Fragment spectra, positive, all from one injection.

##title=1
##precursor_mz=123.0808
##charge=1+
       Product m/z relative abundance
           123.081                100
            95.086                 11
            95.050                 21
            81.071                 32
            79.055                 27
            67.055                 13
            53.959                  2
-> Ion C8H11O+, likely [M+H]+ of C8H10O; structure open. tR 17.1 min.
Peak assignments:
  123.081 precursor
  95.086 C7H11+ loss of CO
  95.050 C6H7O+ loss of C2H4
  81.071 C6H9+ loss of C2H2O
  79.055 C6H7+ loss of C2H4O
  67.055 C5H7+ loss of C3H4O
Chance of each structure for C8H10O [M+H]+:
  4-Ethylphenol, CCc1ccc(O)cc1 0.07
  1-Phenylethanol, CC(O)c1ccccc1 0.07
  2-Ethylphenol, CCc1ccccc1O 0.04
  2-Methylbenzyl alcohol, Cc1ccccc1CO 0.03
  none of these 0.79

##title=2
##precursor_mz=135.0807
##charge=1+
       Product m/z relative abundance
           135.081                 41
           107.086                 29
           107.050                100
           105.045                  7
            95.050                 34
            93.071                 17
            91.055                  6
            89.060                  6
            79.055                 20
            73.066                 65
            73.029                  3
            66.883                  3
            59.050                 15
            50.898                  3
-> The ion is C9H11O+. tR 17.1 min.
Peak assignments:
  135.081 precursor
  107.086 C8H11+ loss of CO
  107.050 C7H7O+ loss of C2H4
  95.050 C6H7O+ loss of C3H4
  93.071 C7H9+ loss of C2H2O
  91.055 C7H7+ loss of C2H4O
  79.055 C6H7+ loss of C3H4O
  59.050 C3H7O+ loss of C6H4

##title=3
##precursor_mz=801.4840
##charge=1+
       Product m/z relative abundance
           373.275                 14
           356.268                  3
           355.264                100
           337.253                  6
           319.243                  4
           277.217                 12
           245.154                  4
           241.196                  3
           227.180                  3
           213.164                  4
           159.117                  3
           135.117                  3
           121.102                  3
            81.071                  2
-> Unknown. tR 17.0 min.

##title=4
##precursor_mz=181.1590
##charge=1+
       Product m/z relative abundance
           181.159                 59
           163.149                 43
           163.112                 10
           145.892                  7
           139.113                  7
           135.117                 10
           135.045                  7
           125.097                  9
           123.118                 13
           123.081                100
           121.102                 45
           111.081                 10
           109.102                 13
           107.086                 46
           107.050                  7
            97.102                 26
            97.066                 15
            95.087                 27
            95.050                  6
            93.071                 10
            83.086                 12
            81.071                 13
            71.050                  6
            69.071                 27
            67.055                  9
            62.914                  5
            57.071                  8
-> The ion is C12H21O+. tR 17.1 min.
Peak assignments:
  181.159 precursor
  163.149 C12H19+ loss of H2O
  139.113 C9H15O+ loss of C3H6
  135.117 C10H15+ loss of C2H6O
  125.097 C8H13O+ loss of C4H8
  123.118 C9H15+ loss of C3H6O
  123.081 C8H11O+ loss of C4H10
  121.102 C9H13+ loss of C3H8O
  111.081 C7H11O+ loss of C5H10
  109.102 C8H13+ loss of C4H8O
  107.086 C8H11+ loss of C4H10O
  97.102 C7H13+ loss of C5H8O
  97.066 C6H9O+ loss of C6H12
  95.087 C7H11+ loss of C5H10O
  95.050 C6H7O+ loss of C6H14
  93.071 C7H9+ loss of C5H12O
  83.086 C6H11+ loss of C6H10O
  81.071 C6H9+ loss of C6H12O
  71.050 C4H7O+ loss of C8H14
  69.071 C5H9+ loss of C7H12O
  67.055 C5H7+ loss of C7H14O
  57.071 C4H9+ loss of C8H12O

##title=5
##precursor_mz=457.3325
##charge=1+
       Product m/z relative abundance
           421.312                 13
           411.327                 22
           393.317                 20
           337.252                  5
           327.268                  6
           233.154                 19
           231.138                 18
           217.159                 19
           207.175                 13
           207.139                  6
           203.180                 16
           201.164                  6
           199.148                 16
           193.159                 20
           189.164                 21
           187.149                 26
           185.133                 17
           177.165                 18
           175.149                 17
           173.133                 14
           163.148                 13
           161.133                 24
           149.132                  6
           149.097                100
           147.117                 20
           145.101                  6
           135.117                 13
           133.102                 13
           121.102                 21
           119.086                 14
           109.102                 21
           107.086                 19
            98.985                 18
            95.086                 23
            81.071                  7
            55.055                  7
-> The ion is C29H45O4+. tR 17.1 min.
Peak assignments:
  421.312 C29H41O2+ loss of 2 H2O
  411.327 C28H43O2+ loss of CH2O2
  393.317 C28H41O+ loss of CH2O2 + H2O
  233.154 C15H21O2+
  231.138 C15H19O2+
  217.159 C15H21O+
  207.175 C14H23O+
  207.139 C13H19O2+
  203.180 C15H23+
  201.164 C15H21+
  199.148 C15H19+
  193.159 C13H21O+
  189.164 C14H21+
  187.149 C14H19+
  185.133 C14H17+
  177.165 C13H21+
  175.149 C13H19+
  173.133 C13H17+
  161.133 C12H17+
  149.132 C11H17+
  149.097 C10H13O+
  147.117 C11H15+
  145.101 C11H13+
  135.117 C10H15+
  133.102 C10H13+
  121.102 C9H13+
  119.086 C9H11+
  109.102 C8H13+
  107.086 C8H11+
  95.086 C7H11+
  81.071 C6H9+
  55.055 C4H7+

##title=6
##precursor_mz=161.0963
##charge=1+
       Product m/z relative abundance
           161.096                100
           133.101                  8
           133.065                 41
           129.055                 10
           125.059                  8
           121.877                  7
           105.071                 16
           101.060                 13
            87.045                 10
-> The ion is C11H13O+. tR 17.1 min.
Peak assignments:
  161.096 precursor
  133.101 C10H13+ loss of CO
  133.065 C9H9O+ loss of C2H4
  105.071 C8H9+ loss of C3H4O
Chance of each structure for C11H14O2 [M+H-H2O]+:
  3-(4-ethylphenyl)propanoic Acid, CCc1ccc(CCC(=O)O)cc1 0.11
  Ethyl 3-phenylpropionate, CCOC(=O)CCc1ccccc1 0.04
  none of these 0.85

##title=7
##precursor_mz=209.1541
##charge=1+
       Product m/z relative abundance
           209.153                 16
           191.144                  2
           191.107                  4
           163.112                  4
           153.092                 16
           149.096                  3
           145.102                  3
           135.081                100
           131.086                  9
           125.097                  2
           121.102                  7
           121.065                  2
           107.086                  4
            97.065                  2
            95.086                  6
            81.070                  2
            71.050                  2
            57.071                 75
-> The ion is C13H21O2+. tR 17.0 min.
Peak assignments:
  209.153 precursor
  153.092 C9H13O2+ loss of C4H8
  135.081 C9H11O+ loss of C4H10O
  131.086 C10H11+ loss of C3H10O2
  121.102 C9H13+ loss of C4H8O2
  95.086 C7H11+ loss of C6H10O2
  57.071 C4H9+ loss of C9H12O2

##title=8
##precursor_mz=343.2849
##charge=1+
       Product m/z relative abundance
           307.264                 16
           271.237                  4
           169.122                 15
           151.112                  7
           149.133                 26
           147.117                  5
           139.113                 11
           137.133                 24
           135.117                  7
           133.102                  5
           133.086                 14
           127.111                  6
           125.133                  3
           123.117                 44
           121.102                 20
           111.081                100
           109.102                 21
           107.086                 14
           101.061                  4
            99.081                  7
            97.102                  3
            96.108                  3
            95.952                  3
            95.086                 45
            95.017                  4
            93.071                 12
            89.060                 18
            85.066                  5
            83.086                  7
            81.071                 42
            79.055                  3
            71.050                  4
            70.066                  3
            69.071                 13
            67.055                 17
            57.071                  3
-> Ion C20H39O4+, likely [M+H]+ of C20H38O4; structure open. tR 17.1 min.
Peak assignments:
  307.264 C20H35O2+ loss of 2 H2O
  169.122 C10H17O2+ loss of C10H22O2
  151.112 C10H15O+ loss of C10H24O3
  149.133 C11H17+ loss of C9H22O4
  147.117 C11H15+ loss of C9H24O4
  139.113 C9H15O+
  137.133 C10H17+
  135.117 C10H15+
  133.102 C10H13+
  127.111 C8H15O+
  123.117 C9H15+
  121.102 C9H13+
  111.081 C7H11O+
  109.102 C8H13+
  107.086 C8H11+
  99.081 C6H11O+
  95.086 C7H11+
  93.071 C7H9+
  85.066 C5H9O+
  83.086 C6H11+
  81.071 C6H9+
  71.050 C4H7O+
  69.071 C5H9+
  67.055 C5H7+

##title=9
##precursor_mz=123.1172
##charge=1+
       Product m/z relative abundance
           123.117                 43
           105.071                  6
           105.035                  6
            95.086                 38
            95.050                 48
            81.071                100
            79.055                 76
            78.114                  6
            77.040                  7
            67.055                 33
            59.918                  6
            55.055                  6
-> The ion is C9H15+. tR 17.1 min.
Peak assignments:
  123.117 precursor
  95.086 C7H11+ loss of C2H4
  81.071 C6H9+ loss of C3H6
  79.055 C6H7+ loss of C3H8
  67.055 C5H7+ loss of C4H8
  55.055 C4H7+ loss of C5H8

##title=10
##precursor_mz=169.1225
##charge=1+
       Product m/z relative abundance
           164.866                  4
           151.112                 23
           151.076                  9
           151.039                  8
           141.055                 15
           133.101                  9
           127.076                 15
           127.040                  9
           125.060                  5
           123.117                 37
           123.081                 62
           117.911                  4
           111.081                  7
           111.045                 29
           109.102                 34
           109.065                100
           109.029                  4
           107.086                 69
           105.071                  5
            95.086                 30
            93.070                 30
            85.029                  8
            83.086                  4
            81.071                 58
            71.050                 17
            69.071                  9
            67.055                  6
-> The ion is C10H17O2+. tR 17.1 min.
Peak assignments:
  151.112 C10H15O+ loss of H2O
  133.101 C10H13+ loss of 2 H2O
  127.076 C7H11O2+ loss of C3H6
  125.060 C7H9O2+ loss of C3H8
  123.117 C9H15+ loss of CH2O2
  123.081 C8H11O+ loss of C2H6O
  111.081 C7H11O+ loss of C3H6O
  111.045 C6H7O2+ loss of C4H10
  109.102 C8H13+ loss of C2H4O2
  109.065 C7H9O+ loss of C3H8O
  107.086 C8H11+ loss of C2H6O2
  105.071 C8H9+ loss of C2H8O2
  95.086 C7H11+ loss of C3H6O2
  93.070 C7H9+ loss of C3H8O2
  85.029 C4H5O2+ loss of C6H12
  81.071 C6H9+ loss of C4H8O2
  71.050 C4H7O+ loss of C6H10O
  69.071 C5H9+ loss of C5H8O2
  67.055 C5H7+ loss of C5H10O2

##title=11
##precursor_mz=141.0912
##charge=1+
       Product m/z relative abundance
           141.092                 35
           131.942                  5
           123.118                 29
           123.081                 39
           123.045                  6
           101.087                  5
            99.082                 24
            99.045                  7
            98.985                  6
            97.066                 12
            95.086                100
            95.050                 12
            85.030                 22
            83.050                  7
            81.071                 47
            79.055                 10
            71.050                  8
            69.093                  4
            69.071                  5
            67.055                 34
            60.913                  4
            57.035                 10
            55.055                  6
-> Ion C8H13O2+, likely [M+H]+ of C8H12O2; structure open. tR 17.1 min.
Peak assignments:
  141.092 precursor
  123.081 C8H11O+ loss of H2O
  99.082 C6H11O+ loss of C2H2O
  99.045 C5H7O2+ loss of C3H6
  97.066 C6H9O+ loss of C2H4O
  95.086 C7H11+ loss of CH2O2
  95.050 C6H7O+ loss of C2H6O
  85.030 C4H5O2+ loss of C4H8
  83.050 C5H7O+ loss of C3H6O
  81.071 C6H9+ loss of C2H4O2
  79.055 C6H7+ loss of C2H6O2
  71.050 C4H7O+ loss of C4H6O
  69.071 C5H9+ loss of C3H4O2
  67.055 C5H7+ loss of C3H6O2
  57.035 C3H5O+ loss of C5H8O
  55.055 C4H7+ loss of C4H6O2

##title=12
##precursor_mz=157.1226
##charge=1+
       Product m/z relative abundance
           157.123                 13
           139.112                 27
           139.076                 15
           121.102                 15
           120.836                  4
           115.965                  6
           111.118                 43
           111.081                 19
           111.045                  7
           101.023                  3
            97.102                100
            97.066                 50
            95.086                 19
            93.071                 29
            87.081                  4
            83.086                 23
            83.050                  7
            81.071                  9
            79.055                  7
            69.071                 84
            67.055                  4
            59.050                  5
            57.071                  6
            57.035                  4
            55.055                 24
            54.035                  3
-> The ion is C9H17O2+. tR 17.1 min.
Peak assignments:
  157.123 precursor
  139.112 C9H15O+ loss of H2O
  121.102 C9H13+ loss of 2 H2O
  111.118 C8H15+ loss of CH2O2
  111.081 C7H11O+ loss of C2H6O
  97.102 C7H13+ loss of C2H4O2
  97.066 C6H9O+ loss of C3H8O
  95.086 C7H11+ loss of C2H6O2
  93.071 C7H9+ loss of C2H8O2
  83.086 C6H11+ loss of C3H6O2
  83.050 C5H7O+ loss of C4H10O
  81.071 C6H9+ loss of C3H8O2
  79.055 C6H7+ loss of C3H10O2
  69.071 C5H9+ loss of C4H8O2
  67.055 C5H7+ loss of C4H10O2
  59.050 C3H7O+ loss of C6H10O
  57.071 C4H9+ loss of C5H8O2
  57.035 C3H5O+ loss of C6H12O
  55.055 C4H7+ loss of C5H10O2

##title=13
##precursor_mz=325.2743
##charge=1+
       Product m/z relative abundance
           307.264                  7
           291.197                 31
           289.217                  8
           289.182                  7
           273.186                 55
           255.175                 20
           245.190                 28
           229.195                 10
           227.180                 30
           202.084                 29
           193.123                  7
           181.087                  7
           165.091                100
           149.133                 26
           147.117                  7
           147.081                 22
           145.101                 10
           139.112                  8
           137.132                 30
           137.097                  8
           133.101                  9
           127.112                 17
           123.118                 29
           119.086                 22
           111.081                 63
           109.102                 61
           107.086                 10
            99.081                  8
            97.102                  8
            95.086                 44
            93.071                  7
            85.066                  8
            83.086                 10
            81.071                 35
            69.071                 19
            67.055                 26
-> The ion is C20H37O3+. tR 17.1 min.
Peak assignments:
  307.264 C20H35O2+ loss of H2O
  245.190 C17H25O+ loss of C3H12O2
  227.180 C17H23+ loss of C3H14O3
  165.091 C10H13O2+ loss of C10H24O
  149.133 C11H17+ loss of C9H20O3
  147.117 C11H15+ loss of C9H22O3
  147.081 C10H11O+ loss of C10H26O2
  145.101 C11H13+ loss of C9H24O3
  139.112 C9H15O+ loss of C11H22O2
  137.132 C10H17+ loss of C10H20O3
  137.097 C9H13O+ loss of C11H24O2
  133.101 C10H13+ loss of C10H24O3
  127.112 C8H15O+ loss of C12H22O2
  123.118 C9H15+
  119.086 C9H11+
  111.081 C7H11O+
  109.102 C8H13+
  107.086 C8H11+
  99.081 C6H11O+
  97.102 C7H13+
  95.086 C7H11+
  93.071 C7H9+
  85.066 C5H9O+
  83.086 C6H11+
  81.071 C6H9+
  69.071 C5H9+
  67.055 C5H7+

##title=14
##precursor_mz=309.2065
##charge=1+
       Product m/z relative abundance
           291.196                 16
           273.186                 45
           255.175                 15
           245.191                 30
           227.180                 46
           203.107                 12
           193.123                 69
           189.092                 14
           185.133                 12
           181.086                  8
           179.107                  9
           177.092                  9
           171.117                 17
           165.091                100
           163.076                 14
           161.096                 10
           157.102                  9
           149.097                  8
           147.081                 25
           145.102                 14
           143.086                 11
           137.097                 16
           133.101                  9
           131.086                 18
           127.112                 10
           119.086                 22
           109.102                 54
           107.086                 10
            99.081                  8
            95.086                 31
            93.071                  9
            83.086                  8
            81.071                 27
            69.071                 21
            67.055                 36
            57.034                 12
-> The ion is C18H29O4+. tR 17.1 min.
Peak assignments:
  291.196 C18H27O3+ loss of H2O
  273.186 C18H25O2+ loss of 2 H2O
  255.175 C18H23O+ loss of 3 H2O
  245.191 C17H25O+ loss of CH2O2 + H2O
  227.180 C17H23+ loss of CH6O4
  193.123 C12H17O2+ loss of C6H12O2
  181.086 C10H13O3+ loss of C8H16O
  179.107 C11H15O2+ loss of C7H14O2
  177.092 C11H13O2+ loss of C7H16O2
  165.091 C10H13O2+ loss of C8H16O2
  163.076 C10H11O2+ loss of C8H18O2
  161.096 C11H13O+ loss of C7H16O3
  157.102 C12H13+ loss of C6H16O4
  149.097 C10H13O+ loss of C8H16O3
  147.081 C10H11O+ loss of C8H18O3
  145.102 C11H13+ loss of C7H16O4
  143.086 C11H11+ loss of C7H18O4
  137.097 C9H13O+ loss of C9H16O3
  133.101 C10H13+ loss of C8H16O4
  131.086 C10H11+ loss of C8H18O4
  127.112 C8H15O+ loss of C10H14O3
  119.086 C9H11+ loss of C9H18O4
  109.102 C8H13+
  107.086 C8H11+
  99.081 C6H11O+
  95.086 C7H11+
  93.071 C7H9+
  83.086 C6H11+
  81.071 C6H9+
  69.071 C5H9+
  67.055 C5H7+
  57.034 C3H5O+

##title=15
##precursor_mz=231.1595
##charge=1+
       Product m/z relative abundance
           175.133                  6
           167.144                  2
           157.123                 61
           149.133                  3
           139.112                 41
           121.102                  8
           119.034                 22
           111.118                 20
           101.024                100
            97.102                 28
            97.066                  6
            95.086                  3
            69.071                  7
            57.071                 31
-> Ion C12H23O4+, likely [M+H]+ of C12H22O4; structure open. Likely class: Fatty Acyls. tR 17.0 min.
Peak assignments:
  175.133 C9H19O3+ loss of C3H4O
  157.123 C9H17O2+ loss of C3H6O2
  139.112 C9H15O+ loss of C3H8O3
  121.102 C9H13+ loss of C3H10O4
  119.034 C4H7O4+ loss of C8H16
  111.118 C8H15+ loss of C4H8O4
  101.024 C4H5O3+ loss of C8H18O
  97.102 C7H13+ loss of C5H10O4
  97.066 C6H9O+ loss of C6H14O3
  69.071 C5H9+ loss of C7H14O4
  57.071 C4H9+ loss of C8H14O4
Chance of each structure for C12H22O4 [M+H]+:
  Dibutyl succinate, CCCCOC(=O)CCC(=O)OCCCC 0.34
  Diisobutyl succinate, CC(C)COC(=O)CCC(=O)OCC(C)C 0.09
  bis(2-methylpropyl) 2-methylpropanedioate, CC(C)COC(=O)C(C)C(=O)OCC(C)C 0.03
  none of these 0.54

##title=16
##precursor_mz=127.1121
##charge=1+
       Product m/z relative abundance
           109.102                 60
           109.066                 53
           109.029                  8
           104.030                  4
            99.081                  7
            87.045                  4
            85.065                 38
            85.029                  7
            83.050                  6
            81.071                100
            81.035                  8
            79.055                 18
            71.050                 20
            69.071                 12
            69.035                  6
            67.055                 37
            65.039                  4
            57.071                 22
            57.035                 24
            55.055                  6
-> Ion C8H15O+, likely [M+H]+ of C8H14O; structure open. tR 17.1 min.
Peak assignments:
  109.102 C8H13+ loss of H2O
  99.081 C6H11O+ loss of C2H4
  85.065 C5H9O+ loss of C3H6
  83.050 C5H7O+ loss of C3H8
  81.071 C6H9+ loss of C2H6O
  79.055 C6H7+ loss of C2H8O
  71.050 C4H7O+ loss of C4H8
  69.071 C5H9+ loss of C3H6O
  69.035 C4H5O+ loss of C4H10
  67.055 C5H7+ loss of C3H8O
  65.039 C5H5+ loss of C3H10O
  57.071 C4H9+ loss of C4H6O
  57.035 C3H5O+ loss of C5H10
  55.055 C4H7+ loss of C4H8O

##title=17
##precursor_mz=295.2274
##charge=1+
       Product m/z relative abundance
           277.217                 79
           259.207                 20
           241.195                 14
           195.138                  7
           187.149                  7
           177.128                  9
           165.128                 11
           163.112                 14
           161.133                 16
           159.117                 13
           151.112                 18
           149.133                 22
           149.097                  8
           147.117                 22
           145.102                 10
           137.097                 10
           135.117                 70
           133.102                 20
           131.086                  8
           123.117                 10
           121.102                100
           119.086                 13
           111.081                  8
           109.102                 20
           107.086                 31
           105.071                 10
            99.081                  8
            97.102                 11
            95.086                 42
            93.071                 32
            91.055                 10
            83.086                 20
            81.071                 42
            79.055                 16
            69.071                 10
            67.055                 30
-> The ion is C18H31O3+. tR 17.1 min.
Peak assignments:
  277.217 C18H29O2+ loss of H2O
  259.207 C18H27O+ loss of 2 H2O
  241.195 C18H25+ loss of 3 H2O
  195.138 C12H19O2+ loss of C6H12O
  177.128 C12H17O+ loss of C6H14O2
  165.128 C11H17O+ loss of C7H14O2
  163.112 C11H15O+ loss of C7H16O2
  161.133 C12H17+ loss of C6H14O3
  159.117 C12H15+ loss of C6H16O3
  151.112 C10H15O+ loss of C8H16O2
  149.133 C11H17+ loss of C7H14O3
  149.097 C10H13O+ loss of C8H18O2
  147.117 C11H15+ loss of C7H16O3
  145.102 C11H13+ loss of C7H18O3
  137.097 C9H13O+ loss of C9H18O2
  135.117 C10H15+ loss of C8H16O3
  133.102 C10H13+ loss of C8H18O3
  131.086 C10H11+ loss of C8H20O3
  123.117 C9H15+ loss of C9H16O3
  121.102 C9H13+ loss of C9H18O3
  119.086 C9H11+ loss of C9H20O3
  111.081 C7H11O+ loss of C11H20O2
  109.102 C8H13+ loss of C10H18O3
  107.086 C8H11+ loss of C10H20O3
  105.071 C8H9+ loss of C10H22O3
  99.081 C6H11O+ loss of C12H20O2
  97.102 C7H13+ loss of C11H18O3
  95.086 C7H11+
  93.071 C7H9+
  91.055 C7H7+
  83.086 C6H11+
  81.071 C6H9+
  79.055 C6H7+
  69.071 C5H9+
  67.055 C5H7+

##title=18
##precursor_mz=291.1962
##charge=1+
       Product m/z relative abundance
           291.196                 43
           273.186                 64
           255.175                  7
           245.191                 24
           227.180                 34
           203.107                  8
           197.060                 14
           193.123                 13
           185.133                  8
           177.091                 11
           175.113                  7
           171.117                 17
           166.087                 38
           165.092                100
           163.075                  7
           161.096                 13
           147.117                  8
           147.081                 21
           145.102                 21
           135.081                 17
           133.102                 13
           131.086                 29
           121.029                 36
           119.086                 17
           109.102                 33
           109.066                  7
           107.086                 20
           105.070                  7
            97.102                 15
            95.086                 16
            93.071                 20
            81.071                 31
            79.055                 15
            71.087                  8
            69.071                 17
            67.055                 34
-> The ion is C18H27O3+. Possibly an in-source product of scan 14. tR 17.2 min.
Peak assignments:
  291.196 precursor
  273.186 C18H25O2+ loss of H2O
  255.175 C18H23O+ loss of 2 H2O
  245.191 C17H25O+ loss of CH2O2
  227.180 C17H23+ loss of CH2O2 + H2O
  203.107 C13H15O2+ loss of C5H12O
  193.123 C12H17O2+ loss of C6H10O
  185.133 C14H17+ loss of C4H10O3
  177.091 C11H13O2+ loss of C7H14O
  175.113 C12H15O+ loss of C6H12O2
  171.117 C13H15+ loss of C5H12O3
  165.092 C10H13O2+ loss of C8H14O
  161.096 C11H13O+ loss of C7H14O2
  147.117 C11H15+ loss of C7H12O3
  147.081 C10H11O+ loss of C8H16O2
  145.102 C11H13+ loss of C7H14O3
  135.081 C9H11O+ loss of C9H16O2
  133.102 C10H13+ loss of C8H14O3
  131.086 C10H11+ loss of C8H16O3
  121.029 C7H5O2+ loss of C11H22O
  119.086 C9H11+ loss of C9H16O3
  109.102 C8H13+ loss of C10H14O3
  109.066 C7H9O+ loss of C11H18O2
  107.086 C8H11+ loss of C10H16O3
  105.070 C8H9+ loss of C10H18O3
  97.102 C7H13+ loss of C11H14O3
  95.086 C7H11+ loss of C11H16O3
  93.071 C7H9+ loss of C11H18O3
  81.071 C6H9+
  79.055 C6H7+
  71.087 C5H11+
  69.071 C5H9+
  67.055 C5H7+

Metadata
Sample origin: Mus musculus
Mass spectrometer: Q-Exactive
Study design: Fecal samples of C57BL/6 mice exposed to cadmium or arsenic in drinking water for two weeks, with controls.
Material: feces
Time: 2 weeks exposure
Medium: drinking water
Method: nanoLC Q-Exactive positive DDA
Strain: C57BL/6
Project: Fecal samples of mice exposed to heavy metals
